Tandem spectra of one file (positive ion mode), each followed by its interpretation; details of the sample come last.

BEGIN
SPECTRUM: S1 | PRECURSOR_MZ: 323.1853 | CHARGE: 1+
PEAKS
[323.1829,100%] "precursor",
[306.1756,12%],
[305.2106,14%],
[305.1733,78%] "C18H25O4+ loss of H2O",
[287.1998,12%],
[287.1634,45%] "C18H23O3+ loss of 2 H2O",
[269.1528,17%] "C18H21O2+ loss of 3 H2O",
[263.1282,17%] "C15H19O4+ loss of C3H8O",
[259.2051,22%],
[259.1698,15%] "C17H23O2+ loss of CH2O2 + H2O",
[217.1224,28%] "C14H17O2+",
[175.1115,16%] "C12H15O+",
[173.1325,23%] "C13H17+",
[166.0861,14%],
[159.1169,11%] "C12H15+",
[157.1017,10%] "C12H13+",
[145.1015,11%] "C11H13+",
[126.0914,31%],
[121.1013,13%],
[119.0855,15%] "C9H11+",
[109.1013,10%] "C8H13+",
[107.0854,12%] "C8H11+",
[105.0702,12%] "C8H9+",
[95.0855,17%] "C7H11+",
[93.0699,14%] "C7H9+",
[83.0858,22%] "C6H11+",
[81.0701,20%] "C6H9+",
[55.0548,16%] "C4H7+"
END
Composition C18H27O5+; not identified further. Estimated probability 0.99. Eluted at 204 s.

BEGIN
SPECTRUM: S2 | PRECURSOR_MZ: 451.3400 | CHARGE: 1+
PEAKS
[416.3258,23%],
[415.3215,71%] "C27H43O3+ loss of 2 H2O",
[398.3148,27%],
[397.3108,100%] "C27H41O2+ loss of 3 H2O",
[380.3026,25%],
[379.2999,77%] "C27H39O+ loss of H8O4",
[253.1951,29%],
[197.1328,18%] "C15H17+",
[173.1328,26%] "C13H17+",
[171.1170,23%] "C13H15+",
[165.1274,39%],
[161.1326,20%] "C12H17+",
[159.1170,37%] "C12H15+",
[157.1013,25%] "C12H13+",
[147.1168,50%] "C11H15+",
[145.1012,37%] "C11H13+",
[143.0855,19%] "C11H11+",
[133.1011,28%] "C10H13+",
[125.0961,23%],
[121.1013,33%],
[119.0856,26%] "C9H11+",
[109.1012,83%] "C8H13+",
[107.0856,35%] "C8H11+",
[105.0699,24%] "C8H9+",
[99.0804,18%],
[95.0857,44%] "C7H11+",
[93.0700,20%] "C7H9+",
[81.0701,54%] "C6H9+"
END
Level 3: related to the [M+H]+ ion of 2alpha,3beta,12alpha,21,24(R),25-Hexahydroxylanost-8-ene, CC(C)(O)C(O)CCC(CO)C1CCC2(C)C3=C(CC(O)C12C)C1(C)CC(O)C(O)C(C)(C)C1CC3, with -C3H6O (-58.0419 Da). Ion C27H47O5+, neutral C27H46O5. The link is tentative. Eluted at 205 s.

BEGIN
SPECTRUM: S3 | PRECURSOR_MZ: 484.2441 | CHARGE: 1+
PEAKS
[484.2408,4%] "precursor",
[431.3171,7%],
[413.3065,10%],
[395.2969,7%],
[377.2846,4%],
[360.1634,22%],
[359.1603,100%] "C19H23N2O5+",
[332.1688,5%],
[331.1649,26%] "C18H23N2O4+",
[299.1383,3%],
[271.1435,7%] "C16H19N2O2+",
[194.0809,4%],
[180.1018,8%] "C10H14NO2+",
[159.1168,4%],
[152.0706,8%] "C8H10NO2+",
[147.1167,4%],
[145.1012,4%],
[133.1013,4%],
[126.0913,10%] "C7H12NO+",
[121.1012,4%],
[109.1012,8%] "C8H13+",
[107.0856,4%] "C8H11+",
[95.0856,6%] "C7H11+",
[93.0699,4%],
[83.0857,8%] "C6H11+",
[81.0701,5%] "C6H9+",
[55.0548,5%] "C4H7+"
END
Composition C26H34N3O6+; not identified further. Likely class: Tetrapyrroles and derivatives. Estimated probability 0.98. Eluted at 209 s.

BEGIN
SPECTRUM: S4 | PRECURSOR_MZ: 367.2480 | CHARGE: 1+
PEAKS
[367.2493,17%] "precursor",
[349.2373,10%] "C21H33O4+ loss of H2O",
[332.2299,27%],
[331.2266,100%] "C21H31O3+ loss of 2 H2O",
[314.2184,8%],
[313.2154,30%] "C21H29O2+ loss of 3 H2O",
[295.2049,24%],
[277.1951,7%],
[271.2052,11%],
[269.1897,11%],
[253.1948,10%],
[201.1639,8%] "C15H21+",
[175.1118,14%] "C12H15O+",
[171.1170,8%] "C13H15+",
[159.1171,12%] "C12H15+",
[157.1014,7%] "C12H13+",
[147.1168,14%] "C11H15+",
[145.1011,10%] "C11H13+",
[133.1011,10%] "C10H13+",
[131.0856,8%] "C10H11+",
[121.1011,9%],
[119.0856,9%] "C9H11+",
[109.1012,8%] "C8H13+",
[107.0855,13%] "C8H11+",
[105.0699,11%] "C8H9+",
[95.0855,12%] "C7H11+",
[93.0699,11%] "C7H9+",
[81.0701,10%] "C6H9+"
END
Level 3: related to the [M+H-H2O]+ ion of aphidicolin, CC1(CO)C(O)CCC2(C)C1CCC1CC3CC12CCC3(O)CO, with +CH2O2 (+46.0055 Da). Ion formula C21H35O5+. The formula is firmer than the structure. Eluted at 210 s.

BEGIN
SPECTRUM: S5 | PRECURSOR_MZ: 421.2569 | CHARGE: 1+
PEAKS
[421.2628,13%] "precursor",
[404.2513,32%],
[403.2479,100%] "C24H35O5+ loss of H2O",
[386.2409,19%],
[385.2375,67%] "C24H33O4+ loss of 2 H2O",
[368.2302,16%],
[367.2271,47%] "C24H31O3+ loss of 3 H2O",
[349.2161,24%],
[339.2321,25%] "C23H31O2+ loss of CH6O4",
[325.2157,15%] "C22H29O2+ loss of C2H8O4",
[321.2205,14%] "C23H29O+",
[197.1326,14%] "C15H17+",
[185.1326,13%] "C14H17+",
[183.1171,13%] "C14H15+",
[171.1168,29%] "C13H15+",
[159.1171,17%] "C12H15+",
[157.1013,18%] "C12H13+",
[145.1012,17%] "C11H13+",
[143.0856,13%] "C11H11+",
[133.1013,14%] "C10H13+",
[121.1012,15%],
[119.0856,14%] "C9H11+",
[107.0857,19%] "C8H11+",
[105.0699,15%] "C8H9+",
[101.0598,22%],
[95.0855,21%] "C7H11+",
[93.0699,27%] "C7H9+",
[81.0700,20%] "C6H9+"
END
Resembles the [M+H]+ spectrum of Digitoxigenin (CC12CCC(O)CC1CCC1C2CCC2(C)C(C3=CC(=O)OC3)CCC12O, m/z 375.2530); the precursor differs by +CH2O2. That gives C24H36O6 ([M+H]+). Treat the relationship as a lead only. Eluted at 212 s.

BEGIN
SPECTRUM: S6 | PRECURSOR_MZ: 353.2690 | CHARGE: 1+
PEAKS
[317.2491,39%] "C21H33O2+ loss of 2 H2O",
[317.2127,37%],
[300.2392,28%],
[299.2356,100%],
[282.2290,22%],
[281.2258,78%] "C21H29+ loss of H8O4",
[211.1480,27%],
[199.1480,25%],
[187.1480,34%] "C14H19+",
[185.1322,22%] "C14H17+",
[173.1324,27%] "C13H17+",
[171.1167,23%] "C13H15+",
[161.1326,29%] "C12H17+",
[159.1168,47%] "C12H15+",
[157.1013,35%] "C12H13+",
[147.1167,43%] "C11H15+",
[145.1011,33%] "C11H13+",
[135.1168,55%] "C10H15+",
[133.1011,30%] "C10H13+",
[131.0854,23%] "C10H11+",
[121.1012,31%],
[119.0855,27%] "C9H11+",
[109.1011,27%] "C8H13+",
[107.0855,31%] "C8H11+",
[105.0699,26%] "C8H9+",
[95.0855,39%] "C7H11+",
[93.0700,26%] "C7H9+",
[81.0701,46%] "C6H9+"
END
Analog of Muricholic acid (CC(CCC(=O)O)C1CCC2C3C(O)C(O)C4CC(O)CCC4(C)C3CCC12C); mass difference -56.0262, -C3H4O. So [M+H]+ of C21H36O4. The link is tentative. Eluted at 217 s.

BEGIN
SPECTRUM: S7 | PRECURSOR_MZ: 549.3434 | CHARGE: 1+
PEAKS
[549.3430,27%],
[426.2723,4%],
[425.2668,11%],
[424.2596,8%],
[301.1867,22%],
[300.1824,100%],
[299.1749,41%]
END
Not annotated. Eluted at 221 s.

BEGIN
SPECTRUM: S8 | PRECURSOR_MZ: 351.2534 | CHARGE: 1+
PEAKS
[334.2451,26%],
[333.2421,100%] "C21H33O3+ loss of H2O",
[316.2348,9%],
[315.2314,34%] "C21H31O2+ loss of 2 H2O",
[297.2206,26%] "C21H29O+ loss of 3 H2O",
[289.2156,12%],
[279.2102,17%] "C21H27+ loss of H8O4",
[255.2106,16%] "C19H27+ loss of C2H8O4",
[253.1949,11%],
[251.1623,14%],
[173.1324,10%] "C13H17+",
[161.1325,9%],
[159.1169,16%] "C12H15+",
[149.1325,41%] "C11H17+",
[147.1167,18%] "C11H15+",
[145.1011,13%] "C11H13+",
[135.1167,19%] "C10H15+",
[133.1012,13%] "C10H13+",
[131.0856,8%] "C10H11+",
[121.1011,14%],
[119.0856,9%] "C9H11+",
[109.1012,14%] "C8H13+",
[107.0855,19%] "C8H11+",
[105.0698,10%] "C8H9+",
[95.0855,22%] "C7H11+",
[93.0699,17%] "C7H9+",
[81.0700,18%] "C6H9+",
[67.0546,8%] "C5H7+"
END
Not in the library, but it fragments like Alfaxalone (CC(=O)C1CCC2C3CCC4CC(O)CCC4(C)C3C(=O)CC12C) offset by +18.0106 = +H2O. That gives C21H35O4+. The scaffold is a hypothesis. Eluted at 223 s.

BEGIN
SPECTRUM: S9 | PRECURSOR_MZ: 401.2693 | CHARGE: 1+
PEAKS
[401.2721,57%] "precursor",
[384.2622,34%],
[383.3334,36%],
[383.2578,100%] "C25H35O3+ loss of H2O",
[365.2473,84%] "C25H33O2+ loss of 2 H2O",
[255.2106,46%] "C19H27+",
[187.1479,36%] "C14H19+",
[185.1328,34%] "C14H17+",
[175.1117,36%] "C12H15O+",
[173.1327,36%] "C13H17+",
[171.1169,63%] "C13H15+",
[169.1014,34%] "C13H13+",
[161.1325,55%] "C12H17+",
[159.1168,54%] "C12H15+",
[147.1167,61%] "C11H15+",
[145.1010,52%] "C11H13+",
[135.1168,36%] "C10H15+",
[133.1013,48%] "C10H13+",
[121.1012,59%],
[119.0856,55%] "C9H11+",
[109.1013,80%] "C8H13+",
[107.0856,75%] "C8H11+",
[99.0805,51%],
[95.0856,83%] "C7H11+",
[93.0699,47%] "C7H9+",
[85.0648,38%],
[81.0701,90%] "C6H9+",
[69.0702,53%]
END
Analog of Bufalin (CC12CCC(O)CC1CCC1C2CCC2(C)C(c3ccc(=O)oc3)CCC12O); mass difference +14.0157, +CH2. Ion C25H37O4+, neutral C25H36O4. Most simply one more CH2 (methylated form or homolog), position undetermined. The link is tentative. Eluted at 240 s.

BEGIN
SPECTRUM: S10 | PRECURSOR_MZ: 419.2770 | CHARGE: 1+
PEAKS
[401.2689,33%] "C25H37O4+ loss of H2O",
[384.2606,33%],
[383.2574,100%] "C25H35O3+ loss of 2 H2O",
[365.2476,51%] "C25H33O2+ loss of 3 H2O",
[355.2635,62%] "C24H35O2+ loss of CH2O2 + H2O",
[341.2483,37%] "C23H33O2+ loss of C2H6O3",
[215.1264,22%] "C11H19O4+",
[199.1479,24%] "C15H19+",
[173.1321,24%] "C13H17+",
[159.1170,25%] "C12H15+",
[151.1117,24%] "C10H15O+",
[149.0234,55%] "C8H5O3+",
[147.1167,22%] "C11H15+",
[145.1014,24%] "C11H13+",
[135.1169,24%] "C10H15+",
[133.1012,40%] "C10H13+",
[121.1010,33%],
[119.0856,30%] "C9H11+",
[109.1011,45%] "C8H13+",
[107.0856,35%] "C8H11+",
[105.0699,21%] "C8H9+",
[99.0804,43%] "C6H11O+",
[95.0855,57%] "C7H11+",
[93.0699,28%] "C7H9+",
[85.1013,37%] "C6H13+",
[81.0700,51%] "C6H9+",
[71.0858,82%] "C5H11+",
[57.0703,33%] "C4H9+"
END
Tentative composition C25H39O5+. Another ion of the same compound would help confirm this. Estimated probability 0.83. Eluted at 243 s.

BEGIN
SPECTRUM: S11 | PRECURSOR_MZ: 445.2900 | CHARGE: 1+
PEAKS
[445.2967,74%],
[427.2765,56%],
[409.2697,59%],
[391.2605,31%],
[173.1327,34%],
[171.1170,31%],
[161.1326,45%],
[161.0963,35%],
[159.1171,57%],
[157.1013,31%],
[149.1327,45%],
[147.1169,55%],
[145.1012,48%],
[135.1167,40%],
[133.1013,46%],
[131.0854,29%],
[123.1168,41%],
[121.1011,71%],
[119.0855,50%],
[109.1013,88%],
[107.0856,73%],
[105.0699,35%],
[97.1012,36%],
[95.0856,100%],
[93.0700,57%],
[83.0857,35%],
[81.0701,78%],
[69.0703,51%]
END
Not annotated. Eluted at 244 s.

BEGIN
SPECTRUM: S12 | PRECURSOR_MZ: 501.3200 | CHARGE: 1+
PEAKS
[501.3231,100%] "precursor",
[483.3109,6%] "C30H43O5+ loss of H2O",
[411.3266,6%] "C28H43O2+ loss of C2H2O4",
[393.3146,6%] "C28H41O+",
[187.1482,5%] "C14H19+",
[173.1328,7%] "C13H17+",
[161.1325,6%] "C12H17+",
[159.1162,9%] "C12H15+",
[149.1327,5%] "C11H17+",
[149.0959,9%] "C10H13O+",
[147.1172,10%] "C11H15+",
[145.1011,9%] "C11H13+",
[137.0963,7%] "C9H13O+",
[135.1169,8%] "C10H15+",
[135.0806,5%] "C9H11O+",
[133.1012,9%] "C10H13+",
[125.0962,6%] "C8H13O+",
[123.1171,12%] "C9H15+",
[123.0804,8%] "C8H11O+",
[121.1013,12%],
[119.0857,8%] "C9H11+",
[109.1011,15%] "C8H13+",
[107.0855,17%] "C8H11+",
[95.0855,17%] "C7H11+",
[93.0699,8%] "C7H9+",
[83.0858,7%] "C6H11+",
[81.0701,14%] "C6H9+",
[69.0703,9%] "C5H9+"
END
Composition C30H45O6+; not identified further. Estimated probability 0.99. Eluted at 248 s.

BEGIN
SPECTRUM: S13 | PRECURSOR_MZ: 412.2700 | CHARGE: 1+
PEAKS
[395.2961,11%],
[394.2564,5%] "C22H36NO5+ loss of H2O",
[364.2479,14%] "C21H34NO4+ loss of CH4O2",
[295.2456,22%],
[294.2422,100%] "C18H32NO2+",
[282.2425,14%] "C17H32NO2+",
[276.2318,17%] "C18H30NO+",
[247.2055,10%] "C17H27O+",
[161.1326,6%] "C12H17+",
[159.1169,9%] "C12H15+",
[157.1015,7%] "C12H13+",
[147.1168,7%] "C11H15+",
[145.1012,8%] "C11H13+",
[135.1168,8%] "C10H15+",
[133.1011,8%] "C10H13+",
[123.1169,5%] "C9H15+",
[121.1012,13%],
[119.0856,7%] "C9H11+",
[109.1012,13%] "C8H13+",
[107.0855,11%] "C8H11+",
[105.0698,6%] "C8H9+",
[95.0855,15%] "C7H11+",
[93.0699,11%] "C7H9+",
[83.0857,5%] "C6H11+",
[81.0701,15%] "C6H9+",
[79.0543,5%] "C6H7+",
[69.0703,6%] "C5H9+",
[67.0546,7%] "C5H7+"
END
Composition C22H38NO6+; not identified further. Estimated probability 0.97. Eluted at 249 s.

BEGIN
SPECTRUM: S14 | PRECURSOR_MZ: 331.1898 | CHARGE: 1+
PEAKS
[331.1900,100%] "precursor",
[313.1778,20%] "C20H25O3+ loss of H2O",
[295.1683,18%] "C20H23O2+ loss of 2 H2O",
[286.1888,10%],
[285.1844,37%] "C19H25O2+ loss of CH2O2",
[268.1773,9%],
[267.1742,48%] "C19H23O+ loss of CH2O2 + H2O",
[239.1799,16%],
[225.1278,22%] "C16H17O+",
[193.1222,14%],
[188.1154,10%],
[187.1118,71%] "C13H15O+",
[181.1015,10%],
[157.1014,10%] "C12H13+",
[149.0598,15%],
[147.1170,16%] "C11H15+",
[145.1014,11%] "C11H13+",
[133.1014,9%] "C10H13+",
[131.0860,10%] "C10H11+",
[119.0856,14%] "C9H11+",
[117.0697,9%] "C9H9+",
[109.1011,10%] "C8H13+",
[107.0855,17%] "C8H11+",
[105.0700,9%] "C8H9+",
[95.0856,23%] "C7H11+",
[93.0699,17%] "C7H9+",
[91.0539,10%] "C7H7+",
[81.0701,20%] "C6H9+"
END
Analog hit: a known compound | CC1(C(=O)O)CCCC2(C)C1CCC13CC(CCC21)C1(CO)OC31 | [M+H-H2O]+ | delta +13.9793 | +O -H2. Ion formula C20H27O4+. The link is tentative. Eluted at 250 s.

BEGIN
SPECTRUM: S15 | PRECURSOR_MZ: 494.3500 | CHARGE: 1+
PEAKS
[441.2968,33%] "C28H41O4+ loss of 2 H2O + NH3",
[424.2919,34%],
[423.2885,100%] "C28H39O3+ loss of H9NO3",
[405.2781,24%] "C28H37O2+ loss of H11NO4",
[197.1326,13%] "C15H17+",
[173.1323,15%] "C13H17+",
[171.1174,15%] "C13H15+",
[165.0908,19%] "C10H13O2+",
[161.1329,13%] "C12H17+",
[159.1169,24%] "C12H15+",
[157.1016,13%] "C12H13+",
[149.0962,60%] "C10H13O+",
[147.1171,22%] "C11H15+",
[145.1012,21%] "C11H13+",
[135.1168,20%] "C10H15+",
[133.1011,20%] "C10H13+",
[123.1167,20%] "C9H15+",
[121.1013,26%],
[119.0855,20%] "C9H11+",
[109.1012,43%] "C8H13+",
[107.0856,29%] "C8H11+",
[105.0698,16%] "C8H9+",
[97.1013,13%] "C7H13+",
[95.0856,42%] "C7H11+",
[93.0699,21%] "C7H9+",
[85.0650,19%] "C5H9O+",
[81.0700,42%] "C6H9+",
[69.0702,18%] "C5H9+"
END
Tentative composition C28H48NO6+. Estimated probability 0.74. Eluted at 259 s.

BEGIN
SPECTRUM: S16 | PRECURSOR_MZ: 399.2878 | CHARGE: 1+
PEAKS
[381.3203,49%],
[381.2700,29%],
[357.2787,33%] "C24H37O2+ loss of C2H2O",
[213.1635,30%] "C16H21+",
[199.1483,24%] "C15H19+",
[175.1484,27%] "C13H19+",
[173.1328,27%] "C13H17+",
[161.1324,46%] "C12H17+",
[159.1170,55%] "C12H15+",
[157.1012,26%] "C12H13+",
[149.1328,28%] "C11H17+",
[147.1167,43%] "C11H15+",
[145.1013,42%] "C11H13+",
[135.1169,29%] "C10H15+",
[133.1012,51%] "C10H13+",
[123.1170,24%] "C9H15+",
[121.1013,46%],
[119.0856,34%] "C9H11+",
[109.1012,67%] "C8H13+",
[107.0856,56%] "C8H11+",
[105.0698,29%] "C8H9+",
[99.0805,24%] "C6H11O+",
[95.0856,73%] "C7H11+",
[93.0700,34%] "C7H9+",
[83.0857,25%] "C6H11+",
[81.0701,100%] "C6H9+",
[69.0702,39%] "C5H9+",
[67.0546,26%] "C5H7+"
END
Composition C26H39O3+; not identified further. Estimated probability 0.96. Eluted at 260 s.

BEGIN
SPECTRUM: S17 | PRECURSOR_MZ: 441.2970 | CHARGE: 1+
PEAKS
[441.2995,100%] "precursor",
[424.2911,22%],
[423.2871,72%] "C28H39O3+ loss of H2O",
[405.2779,27%] "C28H37O2+ loss of 2 H2O",
[395.2951,22%] "C27H39O2+ loss of CH2O2",
[315.1647,20%],
[297.1852,30%] "C20H25O2+",
[243.1953,36%] "C14H27O3+",
[197.1324,22%] "C15H17+",
[159.1170,24%] "C12H15+",
[157.1012,20%] "C12H13+",
[149.0963,38%] "C10H13O+",
[147.1168,21%] "C11H15+",
[145.1013,23%] "C11H13+",
[135.1171,18%] "C10H15+",
[133.1012,23%] "C10H13+",
[123.1165,21%] "C9H15+",
[121.1012,26%],
[119.0855,20%] "C9H11+",
[109.1013,56%] "C8H13+",
[107.0856,47%] "C8H11+",
[97.1014,20%] "C7H13+",
[95.0856,68%] "C7H11+",
[93.0699,23%] "C7H9+",
[83.0858,23%] "C6H11+",
[81.0701,38%] "C6H9+",
[69.0702,25%] "C5H9+",
[67.0547,18%] "C5H7+"
END
Composition C28H41O4+; not identified further. Estimated probability 1.00. Eluted at 260 s.

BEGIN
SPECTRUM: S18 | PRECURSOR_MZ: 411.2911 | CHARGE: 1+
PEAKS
[411.2940,100%] "precursor",
[394.2835,26%],
[393.2779,78%] "C27H37O2+ loss of H2O",
[209.1342,21%],
[197.1329,24%],
[183.1171,24%] "C14H15+",
[173.1324,19%] "C13H17+",
[161.1323,21%] "C12H17+",
[159.1169,31%] "C12H15+",
[157.1013,54%] "C12H13+",
[149.1327,20%] "C11H17+",
[147.1167,35%] "C11H15+",
[145.1013,29%] "C11H13+",
[135.1168,23%] "C10H15+",
[133.1013,32%] "C10H13+",
[131.0858,17%] "C10H11+",
[121.1012,41%],
[119.0855,25%] "C9H11+",
[113.0961,22%],
[109.1015,47%] "C8H13+",
[107.0857,44%] "C8H11+",
[105.0700,27%] "C8H9+",
[97.1012,17%],
[95.0857,53%] "C7H11+",
[93.0699,29%] "C7H9+",
[83.0857,17%] "C6H11+",
[81.0701,45%] "C6H9+",
[69.0702,30%] "C5H9+"
END
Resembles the [M+H-H2O]+ spectrum of enoxolone (CC1(C(=O)O)CCC2(C)CCC3(C)C(=CC(=O)C4C5(C)CCC(O)C(C)(C)C5CCC43C)C2C1, m/z 453.3363); the precursor differs by -C3H6. That gives C27H39O3+. The scaffold is a hypothesis. Eluted at 261 s.

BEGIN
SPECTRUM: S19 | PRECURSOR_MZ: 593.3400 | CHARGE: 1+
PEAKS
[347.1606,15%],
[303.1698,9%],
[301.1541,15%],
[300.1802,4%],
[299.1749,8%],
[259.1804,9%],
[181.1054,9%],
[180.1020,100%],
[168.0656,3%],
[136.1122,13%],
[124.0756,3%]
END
Unknown. Eluted at 262 s.

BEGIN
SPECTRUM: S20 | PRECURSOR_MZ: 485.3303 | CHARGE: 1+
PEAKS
[444.2462,31%],
[443.2405,84%],
[431.3161,63%] "C27H43O4+ loss of C3H2O",
[414.3085,32%],
[413.3053,100%] "C27H41O3+ loss of C3H4O2",
[395.2953,43%] "C27H39O2+ loss of C3H6O3",
[261.1474,36%] "C16H21O3+",
[173.1323,30%] "C13H17+",
[161.1329,28%] "C12H17+",
[159.1175,44%] "C12H15+",
[157.1012,32%] "C12H13+",
[147.1169,41%] "C11H15+",
[145.1010,41%] "C11H13+",
[135.1166,38%] "C10H15+",
[133.1011,38%] "C10H13+",
[131.0859,29%] "C10H11+",
[123.1168,33%] "C9H15+",
[121.1014,56%],
[119.0856,51%] "C9H11+",
[111.0805,31%] "C7H11O+",
[109.1013,66%] "C8H13+",
[107.0855,63%] "C8H11+",
[105.0697,36%] "C8H9+",
[95.0855,67%] "C7H11+",
[93.0698,47%] "C7H9+",
[83.0857,27%] "C6H11+",
[81.0700,53%] "C6H9+",
[69.0702,34%] "C5H9+"
END
Composition C30H45O5+; not identified further. Estimated probability 1.00. Eluted at 263 s.

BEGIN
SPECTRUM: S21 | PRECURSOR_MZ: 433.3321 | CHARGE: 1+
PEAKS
[433.3316,25%] "precursor",
[415.3213,21%] "C27H43O3+ loss of H2O",
[397.3107,15%] "C27H41O2+ loss of 2 H2O",
[391.2843,23%],
[374.2772,39%],
[373.2739,100%] "C24H37O3+ loss of C3H8O",
[356.2664,29%],
[355.2633,68%] "C24H35O2+ loss of C3H10O2",
[337.2524,12%] "C24H33O+ loss of C3H12O3",
[213.1638,12%] "C16H21+",
[175.1117,15%] "C12H15O+",
[173.1324,17%] "C13H17+",
[161.1325,20%] "C12H17+",
[159.1169,53%] "C12H15+",
[149.1325,12%] "C11H17+",
[147.1169,21%] "C11H15+",
[145.1012,16%] "C11H13+",
[135.1168,19%] "C10H15+",
[133.1012,21%] "C10H13+",
[131.0854,11%] "C10H11+",
[121.1012,24%],
[119.0855,12%] "C9H11+",
[109.0999,18%],
[107.0842,16%],
[105.0698,16%] "C8H9+",
[95.0843,27%],
[93.0687,16%] "C7H9+",
[81.0689,23%] "C6H9+"
END
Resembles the [M+H]+ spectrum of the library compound (CC(CCC(=O)OCC=CCO)C1CCC2C3C(O)C(O)C4CC(O)CCC4(C)C3CCC12C, m/z 479.3367); the precursor differs by -CH2O2. Formula C27H44O4, [M+H]+. Treat the relationship as a lead only. Eluted at 270 s.

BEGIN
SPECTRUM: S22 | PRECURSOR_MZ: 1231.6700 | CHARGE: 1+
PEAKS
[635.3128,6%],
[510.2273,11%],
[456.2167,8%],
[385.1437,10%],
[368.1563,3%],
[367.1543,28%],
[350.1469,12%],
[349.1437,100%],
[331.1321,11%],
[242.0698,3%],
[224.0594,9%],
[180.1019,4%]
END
Not annotated. Eluted at 271 s.

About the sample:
Sample origin: Rattus norvegicus
MS platform: Q Exactive
Sample metadata: material: feces
Title: ONR RatStudy
